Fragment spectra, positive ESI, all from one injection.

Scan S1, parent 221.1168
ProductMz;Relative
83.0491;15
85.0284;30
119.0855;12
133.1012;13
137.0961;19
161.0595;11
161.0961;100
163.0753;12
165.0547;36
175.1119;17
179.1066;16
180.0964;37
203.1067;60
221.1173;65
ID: The ion is C13H17O3+. Elutes at 9.2 min.
Candidates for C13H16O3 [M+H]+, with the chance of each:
CC(=O)C=CC12OC1(C)C=CC(=O)C2(C)C, p=10%
other, p=90%
Peak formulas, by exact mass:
83.0491: C5H7O+
85.0284: C4H5O2+
119.0855: C9H11+
133.1012: C10H13+
137.0961: C9H13O+
161.0595: C10H9O2+
161.0961: C11H13O+
163.0753: C10H11O2+
165.0547: C9H9O3+
175.1119: C12H15O+
179.1066: C11H15O2+
203.1067: C13H15O2+
221.1173: C13H17O3+ precursor

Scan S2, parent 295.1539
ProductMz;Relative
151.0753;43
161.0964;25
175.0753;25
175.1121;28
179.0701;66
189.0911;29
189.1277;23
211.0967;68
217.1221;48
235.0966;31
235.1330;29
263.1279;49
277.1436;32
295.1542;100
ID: Ion C16H23O5+, likely [M+H]+ of C16H22O5; structure open. Elutes at 9.5 min.
Peak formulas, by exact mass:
151.0753: C9H11O2+
161.0964: C11H13O+
175.0753: C11H11O2+
175.1121: C12H15O+
179.0701: C10H11O3+
189.0911: C12H13O2+
189.1277: C13H17O+
211.0967: C11H15O4+
217.1221: C14H17O2+
235.0966: C13H15O4+
235.1330: C14H19O3+
263.1279: C15H19O4+
277.1436: C16H21O4+
295.1542: C16H23O5+ precursor

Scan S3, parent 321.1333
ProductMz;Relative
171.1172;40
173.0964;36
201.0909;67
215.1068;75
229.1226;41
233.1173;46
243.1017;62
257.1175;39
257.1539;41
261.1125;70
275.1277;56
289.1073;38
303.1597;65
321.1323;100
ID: The ion is C17H21O6+. Elutes at 8.8 min.
Peak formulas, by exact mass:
171.1172: C13H15+
173.0964: C12H13O+
201.0909: C13H13O2+
215.1068: C14H15O2+
229.1226: C15H17O2+
233.1173: C14H17O3+
243.1017: C15H15O3+
257.1175: C16H17O3+
261.1125: C15H17O4+
275.1277: C16H19O4+
289.1073: C16H17O5+
321.1323: C17H21O6+ precursor

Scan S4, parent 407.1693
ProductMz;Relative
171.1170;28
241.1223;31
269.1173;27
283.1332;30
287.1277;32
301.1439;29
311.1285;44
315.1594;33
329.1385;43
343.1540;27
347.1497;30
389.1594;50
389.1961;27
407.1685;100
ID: Ion C21H27O8+, likely [M+H]+ of C21H26O8; structure open. Elutes at 9.2 min.
Candidates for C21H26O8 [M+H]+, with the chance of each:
Ailantinol A, COC(=O)C(C)C1CC(=O)OC2CC3C(C)=CC(=O)C(O)C3(C)C3C(=O)OCC213, p=15%
other, p=85%
Peak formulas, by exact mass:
171.1170: C13H15+
241.1223: C16H17O2+
269.1173: C17H17O3+
283.1332: C18H19O3+
287.1277: C17H19O4+
301.1439: C18H21O4+
311.1285: C19H19O4+
315.1594: C19H23O4+
329.1385: C19H21O5+
343.1540: C20H23O5+
347.1497: C19H23O6+
389.1594: C21H25O7+
407.1685: C21H27O8+ precursor

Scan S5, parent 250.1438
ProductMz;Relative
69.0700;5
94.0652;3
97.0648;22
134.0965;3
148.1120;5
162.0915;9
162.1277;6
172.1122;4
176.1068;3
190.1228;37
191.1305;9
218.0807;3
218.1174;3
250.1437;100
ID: The ion is C14H20NO3+. Elutes at 9.5 min.
Peak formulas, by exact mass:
69.0700: C5H9+
94.0652: C6H8N+
97.0648: C6H9O+
134.0965: C9H12N+
148.1120: C10H14N+
162.0915: C10H12NO+
162.1277: C11H16N+
172.1122: C12H14N+
176.1068: C11H14NO+
190.1228: C12H16NO+
191.1305: C12H17NO+•
218.1174: C13H16NO2+
250.1437: C14H20NO3+ precursor

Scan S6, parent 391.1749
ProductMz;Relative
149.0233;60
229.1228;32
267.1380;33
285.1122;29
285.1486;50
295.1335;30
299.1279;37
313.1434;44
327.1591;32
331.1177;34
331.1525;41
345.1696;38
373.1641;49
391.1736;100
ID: Ion C21H27O7+, likely [M+H]+ of C21H26O7; structure open. Elutes at 8.9 min.
Peak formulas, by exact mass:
149.0233: C8H5O3+
229.1228: C15H17O2+
267.1380: C18H19O2+
285.1122: C17H17O4+
285.1486: C18H21O3+
295.1335: C19H19O3+
299.1279: C18H19O4+
313.1434: C19H21O4+
327.1591: C20H23O4+
331.1177: C18H19O6+
345.1696: C20H25O5+
373.1641: C21H25O6+
391.1736: C21H27O7+ precursor

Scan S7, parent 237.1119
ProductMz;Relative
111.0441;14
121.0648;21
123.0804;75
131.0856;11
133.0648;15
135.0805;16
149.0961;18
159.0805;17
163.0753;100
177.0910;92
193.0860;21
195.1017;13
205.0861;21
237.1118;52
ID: The ion is C13H17O4+. Elutes at 9.2 min.
Peak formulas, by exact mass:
111.0441: C6H7O2+
121.0648: C8H9O+
123.0804: C8H11O+
131.0856: C10H11+
133.0648: C9H9O+
135.0805: C9H11O+
149.0961: C10H13O+
159.0805: C11H11O+
163.0753: C10H11O2+
177.0910: C11H13O2+
193.0860: C11H13O3+
195.1017: C11H15O3+
205.0861: C12H13O3+
237.1118: C13H17O4+ precursor

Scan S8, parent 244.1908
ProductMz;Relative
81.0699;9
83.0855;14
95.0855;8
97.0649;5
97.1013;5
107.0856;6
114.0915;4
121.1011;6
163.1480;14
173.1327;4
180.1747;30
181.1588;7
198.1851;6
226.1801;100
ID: Ion C13H26NO3+, likely [M+H]+ of C13H25NO3; structure open. Elutes at 9.5 min.
Candidates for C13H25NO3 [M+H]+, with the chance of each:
13-amino-13-oxotridecanoic acid, NC(=O)CCCCCCCCCCCC(=O)O (in silico), p=21%
other, p=79%
Peak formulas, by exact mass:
81.0699: C6H9+
83.0855: C6H11+
95.0855: C7H11+
97.0649: C6H9O+
97.1013: C7H13+
107.0856: C8H11+
121.1011: C9H13+
163.1480: C12H19+
180.1747: C12H22N+
181.1588: C12H21O+
198.1851: C12H24NO+
226.1801: C13H24NO2+

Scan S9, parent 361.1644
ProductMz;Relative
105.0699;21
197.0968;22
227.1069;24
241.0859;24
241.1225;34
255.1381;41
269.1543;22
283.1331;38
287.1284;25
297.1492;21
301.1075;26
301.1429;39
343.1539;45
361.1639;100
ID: Ion C20H25O6+, likely [M+H]+ of C20H24O6; structure open. Elutes at 9.4 min.
Peak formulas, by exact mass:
105.0699: C8H9+
197.0968: C14H13O+
227.1069: C15H15O2+
241.0859: C15H13O3+
241.1225: C16H17O2+
255.1381: C17H19O2+
269.1543: C18H21O2+
283.1331: C18H19O3+
287.1284: C17H19O4+
297.1492: C19H21O3+
301.1075: C17H17O5+
301.1429: C18H21O4+
343.1539: C20H23O5+
361.1639: C20H25O6+ precursor

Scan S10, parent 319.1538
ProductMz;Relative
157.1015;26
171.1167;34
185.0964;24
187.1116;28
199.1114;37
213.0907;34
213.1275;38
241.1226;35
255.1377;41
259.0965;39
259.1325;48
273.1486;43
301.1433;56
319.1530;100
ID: Ion C18H23O5+, likely [M+H]+ of C18H22O5; structure open. Elutes at 9.3 min.
Peak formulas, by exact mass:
157.1015: C12H13+
171.1167: C13H15+
185.0964: C13H13O+
187.1116: C13H15O+
199.1114: C14H15O+
213.0907: C14H13O2+
213.1275: C15H17O+
241.1226: C16H17O2+
255.1377: C17H19O2+
259.0965: C15H15O4+
259.1325: C16H19O3+
273.1486: C17H21O3+
301.1433: C18H21O4+
319.1530: C18H23O5+ precursor

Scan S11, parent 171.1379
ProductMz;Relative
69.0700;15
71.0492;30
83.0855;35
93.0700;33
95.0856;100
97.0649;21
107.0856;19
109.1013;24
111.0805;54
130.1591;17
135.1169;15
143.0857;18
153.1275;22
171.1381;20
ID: The ion is C10H19O2+. Elutes at 9.1 min.
Peak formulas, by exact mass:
69.0700: C5H9+
71.0492: C4H7O+
83.0855: C6H11+
93.0700: C7H9+
95.0856: C7H11+
97.0649: C6H9O+
107.0856: C8H11+
109.1013: C8H13+
111.0805: C7H11O+
135.1169: C10H15+
153.1275: C10H17O+
171.1381: C10H19O2+ precursor

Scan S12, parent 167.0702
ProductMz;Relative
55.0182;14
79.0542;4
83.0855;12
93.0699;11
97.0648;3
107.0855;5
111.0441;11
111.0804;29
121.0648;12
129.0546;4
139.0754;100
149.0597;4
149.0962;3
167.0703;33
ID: The ion is C9H11O3+. Elutes at 8.9 min.
Peak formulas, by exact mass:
55.0182: C3H3O+
83.0855: C6H11+
93.0699: C7H9+
111.0441: C6H7O2+
111.0804: C7H11O+
121.0648: C8H9O+
129.0546: C6H9O3+
139.0754: C8H11O2+
149.0597: C9H9O2+
167.0703: C9H11O3+ precursor

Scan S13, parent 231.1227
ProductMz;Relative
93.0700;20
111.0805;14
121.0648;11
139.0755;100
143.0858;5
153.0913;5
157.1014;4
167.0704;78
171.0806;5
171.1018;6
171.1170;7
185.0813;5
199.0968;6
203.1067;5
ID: Ion C11H19O5+, likely [M+H]+ of C11H18O5; structure open. Elutes at 8.9 min.
Candidates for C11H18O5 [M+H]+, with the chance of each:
dimethyl 4-oxononanedioate, COC(=O)CCCCC(=O)CCC(=O)OC, p=18%
other, p=82%
Peak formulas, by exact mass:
93.0700: C7H9+
111.0805: C7H11O+
121.0648: C8H9O+
139.0755: C8H11O2+
153.0913: C9H13O2+
167.0704: C9H11O3+
171.1018: C9H15O3+
185.0813: C9H13O4+
199.0968: C10H15O4+

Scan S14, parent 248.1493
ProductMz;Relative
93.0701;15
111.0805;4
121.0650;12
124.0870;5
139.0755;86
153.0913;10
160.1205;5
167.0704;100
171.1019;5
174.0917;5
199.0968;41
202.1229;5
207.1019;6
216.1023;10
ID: Ion C11H22NO5+, likely [M+NH4]+ of C11H18O5; structure open. Elutes at 8.9 min.
Peak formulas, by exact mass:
93.0701: C7H9+
121.0650: C8H9O+
139.0755: C8H11O2+
153.0913: C9H13O2+
167.0704: C9H11O3+
171.1019: C9H15O3+
199.0968: C10H15O4+

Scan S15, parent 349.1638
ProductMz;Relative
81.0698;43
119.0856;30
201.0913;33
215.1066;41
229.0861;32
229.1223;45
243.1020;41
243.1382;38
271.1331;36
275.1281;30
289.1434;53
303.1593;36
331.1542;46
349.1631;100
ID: The ion is C19H25O6+. Elutes at 9.2 min.
Peak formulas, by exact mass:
81.0698: C6H9+
119.0856: C9H11+
201.0913: C13H13O2+
215.1066: C14H15O2+
229.0861: C14H13O3+
229.1223: C15H17O2+
243.1020: C15H15O3+
243.1382: C16H19O2+
271.1331: C17H19O3+
275.1281: C16H19O4+
289.1434: C17H21O4+
303.1593: C18H23O4+
331.1542: C19H23O5+
349.1631: C19H25O6+ precursor

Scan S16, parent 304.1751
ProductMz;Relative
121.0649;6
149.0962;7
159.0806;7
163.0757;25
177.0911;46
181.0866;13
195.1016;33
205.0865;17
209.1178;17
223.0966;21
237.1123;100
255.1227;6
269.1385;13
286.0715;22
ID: Ion C14H26NO6+, likely [M+NH4]+ of C14H22O6; structure open. Elutes at 9.3 min.
Peak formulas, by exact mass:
121.0649: C8H9O+
149.0962: C10H13O+
159.0806: C11H11O+
163.0757: C10H11O2+
177.0911: C11H13O2+
195.1016: C11H15O3+
205.0865: C12H13O3+
209.1178: C12H17O3+
223.0966: C12H15O4+
237.1123: C13H17O4+
255.1227: C13H19O5+
269.1385: C14H21O5+

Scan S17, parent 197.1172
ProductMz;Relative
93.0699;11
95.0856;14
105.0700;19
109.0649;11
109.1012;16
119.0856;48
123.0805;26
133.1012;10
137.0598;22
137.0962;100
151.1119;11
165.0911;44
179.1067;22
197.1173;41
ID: Level 3: related to the [M+H]+ ion of Methyl jasmonate, CCC=CCC1C(=O)CCC1CC(=O)OC, with -C2H4 (-28.0313 Da). So [M+H]+ of C11H16O3. The formula is firmer than the structure. Elutes at 9.0 min.
Peak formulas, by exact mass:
93.0699: C7H9+
95.0856: C7H11+
105.0700: C8H9+
109.0649: C7H9O+
109.1012: C8H13+
119.0856: C9H11+
123.0805: C8H11O+
133.1012: C10H13+
137.0598: C8H9O2+
137.0962: C9H13O+
151.1119: C10H15O+
165.0911: C10H13O2+
179.1067: C11H15O2+
197.1173: C11H17O3+ precursor

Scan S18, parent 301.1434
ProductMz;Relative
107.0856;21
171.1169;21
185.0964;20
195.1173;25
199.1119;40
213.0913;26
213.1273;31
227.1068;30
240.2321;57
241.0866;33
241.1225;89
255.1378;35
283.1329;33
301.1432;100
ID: The ion is C18H21O4+. Elutes at 9.3 min.
Peak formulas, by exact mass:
107.0856: C8H11+
171.1169: C13H15+
185.0964: C13H13O+
195.1173: C15H15+
199.1119: C14H15O+
213.0913: C14H13O2+
213.1273: C15H17O+
227.1068: C15H15O2+
241.0866: C15H13O3+
241.1225: C16H17O2+
255.1378: C17H19O2+
283.1329: C18H19O3+
301.1432: C18H21O4+ precursor

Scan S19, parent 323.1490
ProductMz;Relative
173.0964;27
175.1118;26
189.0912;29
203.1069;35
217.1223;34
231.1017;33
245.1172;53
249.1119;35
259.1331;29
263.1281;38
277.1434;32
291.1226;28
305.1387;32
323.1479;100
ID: Ion C17H23O6+, likely [M+H]+ of C17H22O6; structure open. Elutes at 9.4 min.
Peak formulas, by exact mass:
173.0964: C12H13O+
175.1118: C12H15O+
189.0912: C12H13O2+
203.1069: C13H15O2+
217.1223: C14H17O2+
231.1017: C14H15O3+
245.1172: C15H17O3+
249.1119: C14H17O4+
259.1331: C16H19O3+
263.1281: C15H19O4+
277.1434: C16H21O4+
291.1226: C16H19O5+
305.1387: C17H21O5+
323.1479: C17H23O6+ precursor

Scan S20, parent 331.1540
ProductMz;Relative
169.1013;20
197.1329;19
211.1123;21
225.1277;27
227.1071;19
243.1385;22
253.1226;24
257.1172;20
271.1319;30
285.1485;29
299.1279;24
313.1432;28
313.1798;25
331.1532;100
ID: The ion is C19H23O5+. Elutes at 9.4 min.
Peak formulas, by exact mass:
169.1013: C13H13+
197.1329: C15H17+
211.1123: C15H15O+
225.1277: C16H17O+
227.1071: C15H15O2+
243.1385: C16H19O2+
253.1226: C17H17O2+
257.1172: C16H17O3+
271.1319: C17H19O3+
285.1485: C18H21O3+
299.1279: C18H19O4+
313.1432: C19H21O4+
331.1532: C19H23O5+ precursor

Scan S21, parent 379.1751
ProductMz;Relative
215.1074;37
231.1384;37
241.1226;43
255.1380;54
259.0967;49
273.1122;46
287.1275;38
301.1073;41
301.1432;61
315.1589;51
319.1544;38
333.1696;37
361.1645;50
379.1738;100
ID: Ion C20H27O7+, likely [M+H]+ of C20H26O7; structure open. Elutes at 9.0 min.
Peak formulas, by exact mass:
215.1074: C14H15O2+
231.1384: C15H19O2+
241.1226: C16H17O2+
255.1380: C17H19O2+
259.0967: C15H15O4+
273.1122: C16H17O4+
287.1275: C17H19O4+
301.1073: C17H17O5+
301.1432: C18H21O4+
315.1589: C19H23O4+
319.1544: C18H23O5+
333.1696: C19H25O5+
361.1645: C20H25O6+
379.1738: C20H27O7+ precursor

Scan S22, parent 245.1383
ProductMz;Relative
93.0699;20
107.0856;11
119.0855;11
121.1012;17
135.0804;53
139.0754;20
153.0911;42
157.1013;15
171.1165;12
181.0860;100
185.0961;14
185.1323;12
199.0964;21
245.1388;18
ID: Ion C12H21O5+, likely [M+H]+ of C12H20O5; structure open. Elutes at 9.5 min.
Peak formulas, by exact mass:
93.0699: C7H9+
107.0856: C8H11+
119.0855: C9H11+
121.1012: C9H13+
135.0804: C9H11O+
139.0754: C8H11O2+
153.0911: C9H13O2+
181.0860: C10H13O3+
199.0964: C10H15O4+
245.1388: C12H21O5+ precursor

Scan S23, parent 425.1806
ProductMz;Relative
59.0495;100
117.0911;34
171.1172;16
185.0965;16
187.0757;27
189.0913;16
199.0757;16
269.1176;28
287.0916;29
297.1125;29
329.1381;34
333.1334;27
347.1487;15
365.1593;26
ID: Ion C21H29O9+, likely [M+H]+ of C21H28O9; structure open. Elutes at 9.0 min.
Candidates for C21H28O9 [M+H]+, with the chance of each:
COC(C)C1(O)CC2(OC1=O)C1OC1C13OC(C)(C)C4C(OC(=O)C41)C(OC)C23C (in silico), p=13%
COC(C)C1(O)CC2(OC1=O)C1OC1C1C3C(=O)OC(C(OC)C12C)C31OC1(C)C (in silico), p=3%
other, p=84%
Peak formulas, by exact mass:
59.0495: C3H7O+
117.0911: C6H13O2+
171.1172: C13H15+
185.0965: C13H13O+
187.0757: C12H11O2+
189.0913: C12H13O2+
199.0757: C13H11O2+
297.1125: C18H17O4+
329.1381: C19H21O5+
333.1334: C18H21O6+
347.1487: C19H23O6+
365.1593: C19H25O7+

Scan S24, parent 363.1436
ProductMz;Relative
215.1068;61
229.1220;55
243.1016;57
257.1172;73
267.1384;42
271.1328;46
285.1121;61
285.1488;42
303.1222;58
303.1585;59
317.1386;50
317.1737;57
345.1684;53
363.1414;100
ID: No annotation. Elutes at 8.9 min.

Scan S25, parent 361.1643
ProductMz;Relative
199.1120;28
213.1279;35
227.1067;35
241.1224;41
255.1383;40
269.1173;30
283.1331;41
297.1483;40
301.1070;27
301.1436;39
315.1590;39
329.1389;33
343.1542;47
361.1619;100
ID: No annotation. Elutes at 9.3 min.

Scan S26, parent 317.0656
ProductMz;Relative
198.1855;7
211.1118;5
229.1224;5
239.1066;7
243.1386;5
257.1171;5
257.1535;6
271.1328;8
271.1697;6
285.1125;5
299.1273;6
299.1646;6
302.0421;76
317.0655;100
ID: The ion is C16H13O7+. Elutes at 8.8 min.
Peak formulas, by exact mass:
302.0421: C15H10O7+•
317.0655: C16H13O7+ precursor

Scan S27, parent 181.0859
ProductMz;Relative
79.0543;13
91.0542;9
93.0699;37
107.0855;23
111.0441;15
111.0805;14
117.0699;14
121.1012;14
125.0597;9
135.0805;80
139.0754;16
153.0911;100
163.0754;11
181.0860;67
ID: The ion is C10H13O3+. Elutes at 9.5 min.
Peak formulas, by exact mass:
79.0543: C6H7+
91.0542: C7H7+
93.0699: C7H9+
107.0855: C8H11+
111.0441: C6H7O2+
111.0805: C7H11O+
117.0699: C9H9+
125.0597: C7H9O2+
135.0805: C9H11O+
139.0754: C8H11O2+
153.0911: C9H13O2+
163.0754: C10H11O2+
181.0860: C10H13O3+ precursor

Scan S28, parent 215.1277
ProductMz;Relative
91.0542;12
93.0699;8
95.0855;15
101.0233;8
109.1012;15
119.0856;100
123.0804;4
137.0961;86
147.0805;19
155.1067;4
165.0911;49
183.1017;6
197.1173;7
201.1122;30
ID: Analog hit: 10-Methoxy-10-oxodecanoic acid | COC(=O)CCCCCCCCC(=O)O | [M+H]+ | delta -2.0157 | -H2. That gives C11H18O4 ([M+H]+). Treat the relationship as a lead only. Elutes at 9.5 min.
Peak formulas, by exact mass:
91.0542: C7H7+
93.0699: C7H9+
95.0855: C7H11+
109.1012: C8H13+
119.0856: C9H11+
137.0961: C9H13O+
147.0805: C10H11O+
165.0911: C10H13O2+
183.1017: C10H15O3+
201.1122: C10H17O4+

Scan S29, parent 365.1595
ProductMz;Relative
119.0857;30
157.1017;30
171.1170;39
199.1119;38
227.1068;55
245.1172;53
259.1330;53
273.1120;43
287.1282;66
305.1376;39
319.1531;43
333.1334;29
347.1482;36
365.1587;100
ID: Ion C19H25O7+, likely [M+H]+ of C19H24O7; structure open. Elutes at 9.4 min.
Peak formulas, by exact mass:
119.0857: C9H11+
157.1017: C12H13+
171.1170: C13H15+
199.1119: C14H15O+
227.1068: C15H15O2+
245.1172: C15H17O3+
259.1330: C16H19O3+
273.1120: C16H17O4+
287.1282: C17H19O4+
305.1376: C17H21O5+
319.1531: C18H23O5+
333.1334: C18H21O6+
347.1482: C19H23O6+
365.1587: C19H25O7+ precursor

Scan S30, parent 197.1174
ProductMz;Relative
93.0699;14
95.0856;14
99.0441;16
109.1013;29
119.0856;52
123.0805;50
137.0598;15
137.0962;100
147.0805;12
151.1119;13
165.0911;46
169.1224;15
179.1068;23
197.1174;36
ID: The ion is C11H17O3+. Elutes at 9.3 min.
Peak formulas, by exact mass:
93.0699: C7H9+
95.0856: C7H11+
99.0441: C5H7O2+
109.1013: C8H13+
119.0856: C9H11+
123.0805: C8H11O+
137.0598: C8H9O2+
137.0962: C9H13O+
147.0805: C10H11O+
151.1119: C10H15O+
165.0911: C10H13O2+
169.1224: C10H17O2+
179.1068: C11H15O2+
197.1174: C11H17O3+ precursor

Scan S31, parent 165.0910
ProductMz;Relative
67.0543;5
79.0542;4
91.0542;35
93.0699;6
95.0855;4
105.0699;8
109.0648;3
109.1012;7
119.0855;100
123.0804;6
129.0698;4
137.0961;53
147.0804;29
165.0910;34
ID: The ion is C10H13O2+. Co-elutes with S28, which gives this ion as a fragment: possibly formed in the source. Elutes at 9.5 min.
Peak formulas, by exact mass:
67.0543: C5H7+
91.0542: C7H7+
93.0699: C7H9+
95.0855: C7H11+
105.0699: C8H9+
109.1012: C8H13+
119.0855: C9H11+
123.0804: C8H11O+
137.0961: C9H13O+
147.0804: C10H11O+
165.0910: C10H13O2+ precursor

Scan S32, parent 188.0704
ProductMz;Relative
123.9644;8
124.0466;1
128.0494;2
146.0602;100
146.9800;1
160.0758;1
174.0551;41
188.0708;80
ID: The ion is C11H10NO2+. Elutes at 9.1 min.
Peak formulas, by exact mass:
146.0602: C9H8NO+
174.0551: C10H8NO2+
188.0708: C11H10NO2+ precursor

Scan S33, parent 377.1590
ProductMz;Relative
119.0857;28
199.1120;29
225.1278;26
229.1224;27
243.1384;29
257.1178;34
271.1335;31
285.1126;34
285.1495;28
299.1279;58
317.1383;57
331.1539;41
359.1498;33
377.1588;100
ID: The ion is C20H25O7+. Elutes at 9.1 min.
Peak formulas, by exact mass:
119.0857: C9H11+
199.1120: C14H15O+
225.1278: C16H17O+
229.1224: C15H17O2+
243.1384: C16H19O2+
257.1178: C16H17O3+
271.1335: C17H19O3+
285.1126: C17H17O4+
285.1495: C18H21O3+
299.1279: C18H19O4+
317.1383: C18H21O5+
331.1539: C19H23O5+
359.1498: C20H23O6+
377.1588: C20H25O7+ precursor

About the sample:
Listed for the study as a whole: Synechococcus, environmental samples
MS platform: Q Exactive
Preparation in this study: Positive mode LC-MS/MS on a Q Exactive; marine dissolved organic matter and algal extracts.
Method: positive mode MS/MS, Q Exactive
Dataset: DOM Interlab-LCMS 2021 - lab22
Tags: interlab study, DOM
Accession: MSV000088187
